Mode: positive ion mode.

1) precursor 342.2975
57.034 / 14 (C3H5O+)
88.076 / 3 (C4H10NO+)
89.060 / 15
91.057 / 13
95.016 / 7
95.085 / 3 (C7H11+)
106.086 / 3 (C4H12NO2+)
133.085 / 3
324.288 / 6 (C20H38NO2+ (loss of H2O))
342.297 / 100 (C20H40NO3+ precursor)
Composition C20H40NO3+; not identified further. Estimated probability 0.95. Observed at 15.4 min.

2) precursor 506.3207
67.100 / 6
86.096 / 14 (C5H12N+)
89.066 / 8
104.107 / 100 (C5H14NO+)
109.082 / 7
184.072 / 68 (C5H15NO4P+)
283.303 / 6
430.507 / 7
464.047 / 7
Fragments are those of a lysophosphatidylcholine. Mass fits LPC 17:2, C25H48NO7P, as [M+H]+. Observed at 15.6 min.

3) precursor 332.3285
57.070 / 4 (C4H9+)
58.066 / 34 (C3H8N+)
91.054 / 100 (C7H7+)
92.045 / 4
92.057 / 6
98.984 / 19
240.266 / 69 (C16H34N+ (loss of C7H8))
241.269 / 16
262.298 / 4
332.328 / 82 (C23H42N+ precursor)
Benzyl-dimethyl-tetradecylammonium, CCCCCCCCCCCCCC[N+](C)(C)Cc1ccccc1 or a close isomer (C23H42N, [M]+). Class: Benzene and substituted derivatives. Estimated probability 0.96. Observed at 15.7 min.
Possible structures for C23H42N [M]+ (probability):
  Benzyl-dimethyl-tetradecylammonium, CCCCCCCCCCCCCC[N+](C)(C)Cc1ccccc1, p=96%
  other, p=4%

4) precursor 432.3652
57.070 / 6 (C4H9+)
98.060 / 5 (C5H8NO+)
119.085 / 50 (C9H11+)
120.088 / 5
128.069 / 11 (C6H10NO2+)
130.085 / 5 (C6H12NO2+)
135.080 / 18 (C9H11O+)
158.080 / 100 (C7H12NO3+)
159.083 / 11
414.354 / 14 (C24H48NO4+ (loss of H2O))
Tentative composition C24H50NO5+. Estimated probability 0.79. Observed at 15.8 min.

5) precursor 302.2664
57.070 / 24 (C4H9+)
70.065 / 11
71.086 / 15 (C5H11+)
85.101 / 16 (C6H13+)
88.075 / 100 (C4H10NO+)
89.059 / 38
106.086 / 56 (C4H12NO2+)
113.059 / 35
133.085 / 13
241.213 / 36
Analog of GABA-C13:0 (CCCCCCCCCCCCC(=O)NCCCC(=O)O); mass difference +2.0157, +H2. Formula C17H35NO3, [M+H]+. Treat the relationship as a lead only. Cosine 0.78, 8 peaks. Observed at 15.8 min.

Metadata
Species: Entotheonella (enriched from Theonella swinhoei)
Mass spectrometer: Q Exactive
Study design: Extracts of the marine sponge Theonella swinhoei (yellow chemotype) were compared with extracts of Entotheonella-enriched cell fractions obtained by differential centrifugation. The aim was to show which sponge natural products are associated with the Entotheonella symbiont.
Preparation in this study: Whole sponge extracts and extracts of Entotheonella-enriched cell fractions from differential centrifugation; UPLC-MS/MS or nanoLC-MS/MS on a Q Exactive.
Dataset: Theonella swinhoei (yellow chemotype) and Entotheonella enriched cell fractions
